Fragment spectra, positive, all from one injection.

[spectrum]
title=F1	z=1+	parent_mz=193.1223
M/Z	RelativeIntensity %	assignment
71.0491	7	C4H7O+ loss of C8H10O
81.0697	6	C6H9+ loss of C6H8O2
91.0540	12	C7H7+ loss of C5H10O2
93.0697	7	C7H9+ loss of C5H8O2
99.0439	75	C5H7O2+ loss of C7H10
105.0697	43	C8H9+ loss of C4H8O2
107.0853	6	C8H11+ loss of C4H6O2
110.0598	5
119.0853	22	C9H11+ loss of C3H6O2
133.0646	5	C9H9O+ loss of C3H8O
133.1009	78
135.0437	5	C8H7O2+ loss of C4H10
147.1165	100
148.1202	6
174.0546	28
175.0574	6
175.1114	25	C12H15O+ loss of H2O
193.1219	37	precursor
Assignment: The ion is C12H17O2+. Estimated probability 1.00. Retention time: 4.0 min.

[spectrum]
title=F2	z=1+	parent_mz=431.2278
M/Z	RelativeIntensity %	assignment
58.0653	100	C3H8N+
86.0962	8	C5H12N+
115.0864	6	C5H11N2O+
148.0753	10	C9H10NO+
171.1488	23	C9H19N2O+
199.1438	16	C10H19N2O2+
205.0968	14	C11H13N2O2+
210.1597	5	C11H20N3O+
233.0916	14	C12H13N2O3+ loss of C10H18N2O2
238.1545	12	C12H20N3O2+ loss of C10H11NO3
272.1753	15	C16H22N3O+ loss of C6H9NO4
300.1699	6	C17H22N3O2+ loss of C5H9NO3
318.1443	14	C16H20N3O4+ loss of C6H11NO
328.1648	46	C18H22N3O3+ loss of C4H9NO2
329.1681	6
346.1752	10	C18H24N3O4+ loss of C4H7NO
374.2065	8	C20H28N3O4+ loss of C2H3NO
431.2283	20	precursor
Assignment: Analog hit: Tentoxin | CC(C)CC1NC(=O)C(C)N(C)C(=O)CNC(=O)C(=Cc2ccccc2)N(C)C1=O | [M+H]+ | delta +15.9949 | +O. Ion C22H31N4O5+, neutral C22H30N4O5. Suggests an extra oxygen (hydroxylated or oxidized form). The scaffold is a hypothesis. Retention time: 4.0 min.

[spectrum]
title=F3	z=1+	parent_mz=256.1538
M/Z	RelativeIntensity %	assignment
99.0439	21	C5H7O2+ loss of C8H15NO2
119.0853	8	C9H11+ loss of C4H11NO4
133.1010	15
143.0854	3
147.1165	6
157.1009	8	C12H13+ loss of CH9NO4
161.0958	32	C11H13O+ loss of C2H9NO3
175.1114	52	C12H15O+ loss of CH7NO3
177.1271	16	C12H17O+ loss of CH5NO3
179.1065	9	C11H15O2+ loss of C2H7NO2
193.1221	46	C12H17O2+ loss of CH5NO2
194.1255	3
203.1063	59	C13H15O2+ loss of 2 H2O + NH3
204.1095	5
221.1169	100	C13H17O3+ loss of H2O + NH3
222.1203	8
239.1273	70	C13H19O4+ loss of NH3
240.1309	5
Assignment: C13H22NO4+; most likely C13H18O4 as [M+NH4]+. No structure assigned. Estimated probability 0.99. Retention time: 4.0 min.
Candidates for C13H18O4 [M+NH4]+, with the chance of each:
0.06 CC12CCC(O)(CC=CC3CC(=O)OC3C1)O2
0.05 CC12CCC(=O)C(CCC(=O)O)C1CCC2=O
0.89 not listed

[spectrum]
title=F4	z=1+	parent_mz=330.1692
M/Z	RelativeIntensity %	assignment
105.0697	3	C8H9+
109.1010	3	C8H13+
112.0391	6	C5H6NO2+
121.0646	3	C8H9O+
133.1010	5
136.0392	2	C7H6NO2+ loss of C12H18O2
140.0340	7	C6H6NO3+ loss of C13H18O
145.1009	2
147.1167	2
154.0495	7	C7H8NO3+ loss of C12H16O
164.0340	3	C8H6NO3+ loss of C11H18O
166.0495	2
182.0445	53	C8H8NO4+ loss of C11H16
183.0481	3
184.0602	6	C8H10NO4+ loss of C11H14
302.1744	2	C18H24NO3+ loss of CO
312.1588	6	C19H22NO3+ loss of H2O
330.1693	100	precursor
Assignment: The ion is C19H24NO4+. Estimated probability 1.00. Retention time: 4.1 min.

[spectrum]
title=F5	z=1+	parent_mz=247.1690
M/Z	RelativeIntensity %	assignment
95.0854	16	C7H11+ loss of C9H12O2
105.0697	14	C8H9+ loss of C8H14O2
107.0853	8	C8H11+ loss of C8H12O2
109.1010	13	C8H13+ loss of C8H10O2
119.0853	12	C9H11+ loss of C7H12O2
131.0853	8	C10H11+ loss of C6H12O2
133.1009	10
145.1009	39	C11H13+ loss of C5H10O2
147.1165	15
159.1165	69	C12H15+ loss of C4H8O2
163.0750	11	C10H11O2+ loss of C6H12
177.0907	13	C11H13O2+ loss of C5H10
187.1478	78	C14H19+ loss of C2H4O2
191.1062	12	C12H15O2+ loss of C4H8
201.1634	21	C15H21+ loss of CH2O2
205.1220	9	C13H17O2+ loss of C3H6
229.1580	10	C16H21O+ loss of H2O
247.1685	100	precursor
Assignment: The ion is C16H23O2+. Estimated probability 1.00. Retention time: 4.1 min.

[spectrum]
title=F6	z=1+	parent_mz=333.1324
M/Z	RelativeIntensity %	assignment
81.0684	6
179.0336	7	C9H7O4+ loss of C9H14O2
189.0543	6	C11H9O3+ loss of C7H12O3
197.0441	11	C9H9O5+ loss of C9H12O
205.0491	4	C11H9O4+ loss of C7H12O2
223.0595	2	C11H11O5+ loss of C7H10O
234.0519	3	C12H10O5+•
243.1374	3	C16H19O2+ loss of C2H2O4
260.0659	2
260.0885	3
269.1168	3	C17H17O3+ loss of CH2O2 + H2O
270.0418	4
271.1324	4	C17H19O3+ loss of CH2O3
288.0522	5
293.0578	6
297.1115	2	C18H17O4+ loss of 2 H2O
315.1219	16	C18H19O5+ loss of H2O
333.1324	100	precursor
Assignment: C18H21O6+; most likely C18H20O6 as [M+H]+. No structure assigned. Estimated probability 0.77. Retention time: 4.1 min.

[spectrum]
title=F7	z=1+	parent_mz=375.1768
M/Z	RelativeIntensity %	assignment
111.0439	36	C6H7O2+
164.0339	6
182.0444	10
210.0393	3
297.1455	4
315.1560	100	C17H24NaO4+ loss of C2H4O2
316.1592	11
358.1640	11
375.1772	46	precursor
Assignment: C19H28NaO6+; most likely C19H28O6 as [M+Na]+. No structure assigned. Estimated probability 0.99. Retention time: 4.1 min.

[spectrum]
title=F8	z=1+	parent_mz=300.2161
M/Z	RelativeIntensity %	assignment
109.1010	7	C8H13+ loss of C8H17NO4
127.1115	6	C8H15O+ loss of C8H15NO3
133.1009	10
139.0751	10	C8H11O2+ loss of C8H19NO2
145.1009	9	C11H13+ loss of C5H17NO4
159.1165	45	C12H15+ loss of C4H15NO4
161.0957	13	C11H13O+ loss of C5H17NO3
167.1063	19	C10H15O2+ loss of C6H15NO2
177.0906	9
179.1063	15
187.1478	21	C14H19+ loss of C2H11NO4
201.1634	15	C15H21+ loss of CH9NO4
205.1219	20	C13H17O2+ loss of C3H13NO2
219.1739	9	C15H23O+ loss of CH7NO3
229.1582	7	C16H21O+ loss of H9NO3
247.1687	100	C16H23O2+ loss of 2 H2O + NH3
248.1721	11
265.1793	13	C16H25O3+ loss of H2O + NH3
Assignment: C16H30NO4+; most likely C16H26O4 as [M+NH4]+. No structure assigned. Estimated probability 0.99. Retention time: 4.1 min.
Candidates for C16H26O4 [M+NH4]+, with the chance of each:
0.11 CC12CCC3C(C)(C)C(O)CC(O)C3(C)C1CC(=O)O2
0.06 CC12CC(O)C3C(C)(C)C(O)CCC3(C)C1CC(=O)O2
0.83 not listed

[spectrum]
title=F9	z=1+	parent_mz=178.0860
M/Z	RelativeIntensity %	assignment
80.0493	6	C5H6N+ loss of C5H6O2
91.0540	5	C7H7+ loss of C3H5NO2
93.0698	4	C7H9+ loss of C3H3NO2
105.0697	5	C8H9+ loss of C2H3NO2
106.0649	26	C7H8N+ loss of C3H4O2
107.0489	4	C7H7O+ loss of C3H5NO
108.0442	5	C6H6NO+ loss of C4H6O
119.0489	8	C8H7O+ loss of C2H5NO
119.0853	7	C9H11+ loss of CHNO2
122.0962	14	C8H12N+ loss of C2O2
131.0853	7
132.0804	8	C9H10N+ loss of CH2O2
133.1009	15
150.0910	100	C9H12NO+ loss of CO
151.0945	6
160.0752	4	C10H10NO+ loss of H2O
161.0957	8
178.0853	69	precursor
Assignment: The ion is C10H12NO2+. May be an in-source fragment. Estimated probability 1.00. Retention time: 4.1 min.

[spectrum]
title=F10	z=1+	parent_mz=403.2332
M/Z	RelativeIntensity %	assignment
58.0653	100	C3H8N+
86.0962	67	C5H12N+
115.0864	26	C5H11N2O+
120.0805	30	C8H10N+
143.0812	70	C6H11N2O2+
171.1488	17	C9H19N2O+
199.1437	8	C10H19N2O2+
233.1644	15	C14H21N2O+ loss of C7H10N2O3
238.1544	8	C12H20N3O2+ loss of C9H11NO2
245.1282	4
256.1650	6	C12H22N3O3+ loss of C9H9NO
261.1597	5	C15H21N2O2+ loss of C6H10N2O2
263.1620	3
290.1493	23	C15H20N3O3+ loss of C6H11NO
300.1696	3
318.1433	3
318.1806	4	C17H24N3O3+ loss of C4H7NO
343.1509	6
Assignment: C21H31N4O4+; most likely C21H30N4O4 as [M+H]+. No structure assigned. Likely class: Carboxylic acids and derivatives. Estimated probability 1.00. Retention time: 4.1 min.

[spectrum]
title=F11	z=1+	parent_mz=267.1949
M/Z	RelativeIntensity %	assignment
55.0545	33	C4H7+
81.0697	13	C6H9+ loss of C10H18O3
83.0490	14	C5H7O+ loss of C11H20O2
99.0439	14	C5H7O2+ loss of C11H20O
101.0595	21	C5H9O2+ loss of C11H18O
105.0697	22	C8H9+ loss of C8H18O3
107.0853	11	C8H11+ loss of C8H16O3
119.0853	11	C9H11+ loss of C7H16O3
147.1165	100
148.1199	10
149.1323	41	C11H17+ loss of C5H10O3
163.0725	16
165.1272	16	C11H17O+ loss of C5H10O2
168.1011	11
220.1442	25
220.1768	10
248.1714	14
249.1484	19
Assignment: C16H27O3+; most likely C16H26O3 as [M+H]+. No structure assigned. Estimated probability 0.91. Retention time: 4.2 min.

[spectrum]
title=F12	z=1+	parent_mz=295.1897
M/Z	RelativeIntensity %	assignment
67.0542	3
81.0697	3
85.0646	11	C5H9O+
95.0854	29	C7H11+
105.0697	14	C8H9+ loss of C9H18O4
111.0438	18	C6H7O2+ loss of C11H20O2
119.0853	3
129.0544	100	C6H9O3+ loss of C11H18O
130.0578	3
147.1165	47
153.0543	30	C8H9O3+ loss of C9H18O
165.1271	12	C11H17O+ loss of C6H10O3
175.1114	19	C12H15O+ loss of C5H12O3
193.1221	3
213.1270	3
249.1477	3
277.1790	3
295.1895	13	precursor
Assignment: C17H27O4+; most likely C17H26O4 as [M+H]+. No structure assigned. Estimated probability 0.73. Retention time: 4.2 min.

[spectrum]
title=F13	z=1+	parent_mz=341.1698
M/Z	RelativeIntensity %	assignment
84.0807	12	C5H10N+
120.0805	5	C8H10N+
168.1016	37	C9H14NO2+ loss of C7H11NO4
169.1050	2
184.1329	7	C10H18NO2+ loss of C6H7NO4
194.1175	3	C11H16NO2+ loss of C5H9NO4
221.1648	4	C13H21N2O+ loss of C3H4O5
249.1594	5	C14H21N2O2+ loss of C2H4O4
267.1699	57	C14H23N2O3+ loss of C2H2O3
268.1734	6
278.0497	4
295.1646	46	C15H23N2O4+ loss of CH2O2
296.1678	5
313.1752	48	C15H25N2O5+ loss of CO
314.1784	6
319.0769	3
323.1596	18	C16H23N2O5+ loss of H2O
341.1700	100	precursor
Assignment: C16H25N2O6+; most likely C16H24N2O6 as [M+H]+. No structure assigned. Estimated probability 0.87. Retention time: 4.2 min.

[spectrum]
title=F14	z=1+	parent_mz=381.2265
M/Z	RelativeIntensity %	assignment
71.0491	39	C4H7O+
107.0854	57	C8H11+
109.1011	32	C8H13+
113.0959	32	C7H13O+
125.0959	80	C8H13O+
127.1115	51	C8H15O+
131.0853	34	C10H11+
145.1010	57	C11H13+
155.1063	34	C9H15O2+
173.0958	44	C12H13O+
187.0750	70	C12H11O2+ loss of C9H22O4
191.1063	88	C12H15O2+ loss of C9H18O4
193.1585	40	C13H21O+ loss of C8H12O5
211.1688	50	C13H23O2+ loss of C8H10O4
277.1432	37	C16H21O4+ loss of C5H12O2
327.1949	33	C21H27O3+ loss of 3 H2O
345.2048	55	C21H29O4+ loss of 2 H2O
363.2161	100	C21H31O5+ loss of H2O
Assignment: The ion is C21H33O6+. Estimated probability 0.99. Retention time: 4.2 min.

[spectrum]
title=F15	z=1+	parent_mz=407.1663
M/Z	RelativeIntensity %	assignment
182.0445	6
185.0418	4
275.1251	5	C14H20NaO4+ loss of C5H8O4
305.1359	2
313.1402	2
329.1346	2
330.1705	3
348.1801	11
357.1300	14
375.1405	100	C18H24NaO7+ loss of CH4O
376.1437	13
383.1588	2
388.2099	2
389.1563	6	C19H26NaO7+ loss of H2O
407.1644	40	precursor
Assignment: C19H28NaO8+; most likely C19H28O8 as [M+Na]+. No structure assigned. Estimated probability 0.97. Retention time: 4.2 min.

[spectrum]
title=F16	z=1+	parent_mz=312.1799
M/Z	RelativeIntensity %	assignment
67.0543	5	C5H7+
93.0698	5	C7H9+
95.0490	4	C6H7O+
95.0854	53	C7H11+
107.0854	5	C8H11+
119.0854	4	C9H11+ loss of C7H15NO5
153.0544	100	C8H9O3+ loss of C8H17NO2
154.0579	5
168.1017	15	C9H14NO2+ loss of C7H12O3
171.1165	5	C13H15+ loss of C3H11NO5
213.1271	10	C15H17O+ loss of CH9NO4
231.1376	7	C15H19O2+ loss of CH7NO3
241.1220	7	C16H17O2+ loss of H9NO3
249.1481	11	C15H21O3+ loss of CH5NO2
256.1805	13
259.1323	7	C16H19O3+ loss of 2 H2O + NH3
277.1433	8	C16H21O4+ loss of H2O + NH3
295.1538	22	C16H23O5+ loss of NH3
Assignment: C16H26NO5+; most likely C16H22O5 as [M+NH4]+. No structure assigned. Estimated probability 0.98. Retention time: 4.2 min.

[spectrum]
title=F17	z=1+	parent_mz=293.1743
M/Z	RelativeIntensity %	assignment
81.0698	12	C6H9+
83.0490	7	C5H7O+
85.0646	71	C5H9O+
93.0697	8	C7H9+
95.0490	5	C6H7O+ loss of C11H18O3
105.0697	100	C8H9+ loss of C9H16O4
107.0853	8	C8H11+ loss of C9H14O4
111.0439	59	C6H7O2+ loss of C11H18O2
119.0853	7	C9H11+ loss of C8H14O4
129.0544	61	C6H9O3+ loss of C11H16O
135.1166	9	C10H15+ loss of C7H10O4
145.1009	37	C11H13+ loss of C6H12O4
163.1114	35	C11H15O+ loss of C6H10O3
191.1062	5	C12H15O2+ loss of C5H10O2
209.1168	12	C12H17O3+ loss of C5H8O
257.0803	14
275.1636	17	C17H23O3+ loss of H2O
293.1741	38	precursor
Assignment: The ion is C17H25O4+. Estimated probability 0.98. Retention time: 4.2 min.

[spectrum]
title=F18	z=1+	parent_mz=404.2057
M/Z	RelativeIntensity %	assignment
82.0650	8	C5H8N+
100.0755	7	C5H10NO+
147.1165	5
166.0859	7	C9H12NO2+
178.0495	11	C9H8NO3+
192.0652	20	C10H10NO3+
194.0808	16	C10H12NO3+
210.0756	10	C10H12NO4+ loss of C12H18O2
220.0600	100	C11H10NO4+ loss of C11H20O2
221.0633	7
238.0705	11	C11H12NO5+ loss of C11H18O
340.1898	11	C21H26NO3+ loss of CH2O2 + H2O
358.2003	24	C21H28NO4+ loss of CH2O2
359.2036	4
376.2107	4	C21H30NO5+ loss of CO
386.1951	83	C22H28NO5+ loss of H2O
387.1987	12
404.2057	78	precursor
Assignment: C22H30NO6+; most likely C22H29NO6 as [M+H]+. No structure assigned. Estimated probability 0.97. Retention time: 4.2 min.

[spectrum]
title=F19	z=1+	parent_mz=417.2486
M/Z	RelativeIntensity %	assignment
58.0653	34	C3H8N+
86.0962	5	C5H12N+
115.0864	21	C5H11N2O+
134.0962	100	C9H12N+
135.0996	6
143.0812	59	C6H11N2O2+
160.0753	5	C10H10NO+
161.0789	4
162.0910	4	C10H12NO+
169.0605	4
171.1487	4	C9H19N2O+
210.1596	5	C11H20N3O+
219.1125	13	C12H15N2O2+ loss of C10H18N2O2
238.1544	19	C12H20N3O2+ loss of C10H13NO2
256.1643	5	C12H22N3O3+ loss of C10H11NO
304.1648	26	C16H22N3O3+ loss of C6H11NO
314.1853	5	C18H24N3O2+ loss of C4H9NO2
329.1848	6	C19H25N2O3+ loss of C3H8N2O
Assignment: C22H33N4O4+; most likely C22H32N4O4 as [M+H]+. No structure assigned. Likely class: Carboxylic acids and derivatives. Estimated probability 1.00. Retention time: 4.2 min.
Candidates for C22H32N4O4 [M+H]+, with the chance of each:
0.14 CC(C)CC1N=C(O)C(C)N(C)C(=O)CN=C(O)C(Cc2ccccc2)N(C)C1=O
0.03 CC(C)CC1NC(=O)C(Cc2ccccc2)N(C)C(=O)CNC(=O)C(C)N(C)C1=O (in silico)
0.83 not listed

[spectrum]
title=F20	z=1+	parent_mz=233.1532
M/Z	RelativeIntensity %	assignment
67.0542	7	C5H7+ loss of C10H14O2
85.0646	21	C5H9O+ loss of C10H12O
105.0697	13	C8H9+ loss of C7H12O2
107.0853	3	C8H11+ loss of C7H10O2
119.0853	3	C9H11+ loss of C6H10O2
133.1009	3
145.1009	5	C11H13+ loss of C4H8O2
147.1165	13
149.0958	7	C10H13O+ loss of C5H8O
151.0750	3	C9H11O2+ loss of C6H10
159.1164	3	C12H15+ loss of C3H6O2
165.0907	21	C10H13O2+ loss of C5H8
177.0906	3	C11H13O2+ loss of C4H8
187.0866	6
187.1477	8	C14H19+ loss of CH2O2
205.1583	6	C14H21O+ loss of CO
215.1426	25	C15H19O+ loss of H2O
233.1530	100	precursor
Assignment: The ion is C15H21O2+. Estimated probability 1.00. Retention time: 4.2 min.

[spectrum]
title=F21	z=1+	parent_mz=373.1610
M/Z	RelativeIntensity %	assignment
58.0653	3
111.0439	13	C6H7O2+
116.1068	5
285.1457	2
313.1403	100	C17H22NaO4+ loss of C2H4O2
314.1436	10
344.2213	3
373.1613	55	precursor
Assignment: C19H26NaO6+; most likely C19H26O6 as [M+Na]+. No structure assigned. Estimated probability 0.98. Retention time: 4.2 min.

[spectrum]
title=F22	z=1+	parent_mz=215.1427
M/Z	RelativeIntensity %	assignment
69.0335	3	C4H5O+ loss of C11H14
81.0697	3	C6H9+ loss of C9H10O
95.0854	3	C7H11+ loss of C8H8O
105.0697	5	C8H9+ loss of C7H10O
119.0853	3	C9H11+ loss of C6H8O
131.0853	6	C10H11+ loss of C5H8O
143.0853	3	C11H11+ loss of C4H8O
145.1009	13	C11H13+ loss of C4H6O
155.0852	6	C12H11+ loss of C3H8O
157.1009	4	C12H13+ loss of C3H6O
159.0801	13	C11H11O+ loss of C4H8
159.1164	6	C12H15+ loss of C3H4O
169.1008	6	C13H13+ loss of C2H6O
173.0958	6	C12H13O+ loss of C3H6
182.1087	8	C14H14+•
187.1478	14	C14H19+ loss of CO
197.1321	25	C15H17+ loss of H2O
215.1426	100	precursor
Assignment: The ion is C15H19O+. Likely class: Prenol lipids. Estimated probability 1.00. May be an in-source fragment of F20. Retention time: 4.3 min.

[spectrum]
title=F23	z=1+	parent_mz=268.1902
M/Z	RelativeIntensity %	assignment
81.0697	8	C6H9+ loss of C9H17NO3
85.0283	25	C4H5O2+ loss of C11H21NO
87.0439	8	C4H7O2+ loss of C11H19NO
93.0697	8	C7H9+ loss of C8H17NO3
95.0854	10	C7H11+ loss of C8H15NO3
105.0698	13	C8H9+ loss of C7H17NO3
119.0853	11	C9H11+ loss of C6H15NO3
121.1010	9
131.0853	12	C10H11+ loss of C5H15NO3
145.1009	21	C11H13+ loss of C4H13NO3
147.1165	100
149.1322	16	C11H17+ loss of C4H9NO3
159.1165	12	C12H15+ loss of C3H11NO3
187.1478	33	C14H19+ loss of CH7NO3
197.1322	28	C15H17+ loss of H9NO3
215.1426	97	C15H19O+ loss of 2 H2O + NH3
216.1460	8
233.1532	20	C15H21O2+ loss of H2O + NH3
Assignment: C15H26NO3+; most likely C15H22O3 as [M+NH4]+. No structure assigned. Likely class: Prenol lipids. Estimated probability 0.94. Retention time: 4.3 min.

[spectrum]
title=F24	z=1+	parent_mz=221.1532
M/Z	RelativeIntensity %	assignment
81.0697	17	C6H9+ loss of C8H12O2
93.0697	11	C7H9+ loss of C7H12O2
95.0853	14	C7H11+ loss of C7H10O2
99.0439	13	C5H7O2+ loss of C9H14
105.0697	12	C8H9+ loss of C6H12O2
107.0853	15	C8H11+ loss of C6H10O2
109.1010	33	C8H13+ loss of C6H8O2
119.0853	23	C9H11+ loss of C5H10O2
121.1009	11
133.1009	14
147.1165	22
161.1321	16	C12H17+ loss of C2H4O2
163.1114	17	C11H15O+ loss of C3H6O
175.1114	12	C12H15O+ loss of C2H6O
175.1478	20	C13H19+ loss of CH2O2
203.1427	46	C14H19O+ loss of H2O
203.1789	17
221.1530	100	precursor
Assignment: The ion is C14H21O2+. Estimated probability 1.00. Retention time: 4.3 min.

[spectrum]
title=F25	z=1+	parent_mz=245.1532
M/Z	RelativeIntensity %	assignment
97.0282	6	C5H5O2+ loss of C11H16
99.0439	35	C5H7O2+ loss of C11H14
105.0697	6	C8H9+ loss of C8H12O2
111.0438	10	C6H7O2+ loss of C10H14
125.0595	5	C7H9O2+ loss of C9H12
133.0645	10	C9H9O+ loss of C7H12O
133.1009	9
147.1165	6
151.0750	5	C9H11O2+ loss of C7H10
157.1008	6	C12H13+ loss of C4H8O2
161.0957	14	C11H13O+ loss of C5H8O
163.0751	6	C10H11O2+ loss of C6H10
173.0957	10	C12H13O+ loss of C4H8O
185.1321	6	C14H17+ loss of C2H4O2
203.1062	65	C13H15O2+ loss of C3H6
217.1218	8	C14H17O2+ loss of C2H4
227.1427	10	C16H19O+ loss of H2O
245.1531	100	precursor
Assignment: The ion is C16H21O2+. Estimated probability 0.98. Retention time: 4.3 min.

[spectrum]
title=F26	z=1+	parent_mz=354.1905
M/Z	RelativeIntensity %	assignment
85.0646	8	C5H9O+
111.0439	100	C6H7O2+
119.0854	6	C9H11+
129.0544	28	C6H9O3+
147.1165	19
161.0957	6	C11H13O+ loss of C7H15NO5
165.1271	13	C11H17O+ loss of C7H11NO5
179.1063	8	C11H15O2+ loss of C7H13NO4
193.1219	8	C12H17O2+ loss of C6H11NO4
211.1112	7	C15H15O+ loss of C3H13NO5
215.1425	6	C15H19O+ loss of C3H9NO5
229.1219	18	C15H17O2+ loss of C3H11NO4
233.1532	24	C15H21O2+ loss of C3H7NO4
234.1567	6
277.1793	11	C17H25O3+ loss of CH3NO3
295.1898	32	C17H27O4+ loss of CHNO2
317.0796	6
318.0833	12
Assignment: C18H28NO6+; most likely C18H24O6 as [M+NH4]+. No structure assigned. Estimated probability 0.93. Retention time: 4.3 min.

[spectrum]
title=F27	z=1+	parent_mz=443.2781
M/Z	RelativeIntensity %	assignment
95.0853	5	C7H11+
97.0646	6	C6H9O+
109.0645	5	C7H9O+
121.0646	7	C8H9O+
123.0801	8	C8H11O+
173.0957	6	C12H13O+
217.1582	7	C15H21O+
283.1688	8	C19H23O2+ loss of C8H16O3
293.1894	6	C21H25O+ loss of C6H14O4
311.1997	31	C21H27O2+ loss of C6H12O3
329.2106	5	C21H29O3+ loss of C6H10O2
339.1944	6	C22H27O3+ loss of C5H12O2
389.2463	20	C27H33O2+ loss of 3 H2O
407.2568	100	C27H35O3+ loss of 2 H2O
408.2604	18
425.2674	56	C27H37O4+ loss of H2O
426.2711	10
443.2780	55	precursor
Assignment: The ion is C27H39O5+. Estimated probability 1.00. Retention time: 4.3 min.

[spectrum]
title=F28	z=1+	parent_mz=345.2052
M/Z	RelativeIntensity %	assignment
58.0653	33
95.0490	21	C6H7O+
109.1009	30	C8H13+
123.0438	20	C7H7O2+
145.1008	42	C11H13+
147.1165	19
159.1165	37	C12H15+ loss of C9H14O4
163.0724	20
177.0882	37
187.1477	74	C14H19+ loss of C7H10O4
201.1633	100	C15H21+ loss of C6H8O4
207.0988	18
215.0810	71
229.1581	27	C16H21O+ loss of C5H8O3
233.0915	62
243.0759	34
327.1938	30	C21H27O3+ loss of H2O
345.2048	81	precursor
Assignment: The ion is C21H29O4+. Estimated probability 1.00. Retention time: 4.3 min.

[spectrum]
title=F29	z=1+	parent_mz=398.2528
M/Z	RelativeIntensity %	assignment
69.0335	7	C4H5O+
85.0283	6	C4H5O2+
87.0439	13	C4H7O2+
103.0388	16	C4H7O3+
105.0697	7	C8H9+
145.1009	11	C11H13+
147.1165	30
159.0800	17	C11H11O+
187.1478	13	C14H19+
197.1321	28	C15H17+
199.1477	8	C15H19+ loss of C6H17NO6
215.1426	100	C15H19O+ loss of C6H17NO5
216.1459	10
217.1582	10	C15H21O+ loss of C6H15NO5
317.1739	8	C19H25O4+ loss of C2H11NO2
335.1844	23	C19H27O5+ loss of C2H9NO
354.2054	10
398.2527	11	precursor
Assignment: C21H36NO6+; most likely C21H32O6 as [M+NH4]+. No structure assigned. Estimated probability 0.91. Retention time: 4.4 min.

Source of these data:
Organism: Alternaria
Instrument: Q Exactive
Method: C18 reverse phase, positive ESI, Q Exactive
Material: fungal culture extract
Extract: ethyl acetate
Time: 3 weeks
Title: Chemical and Genetic Fungal Diversity
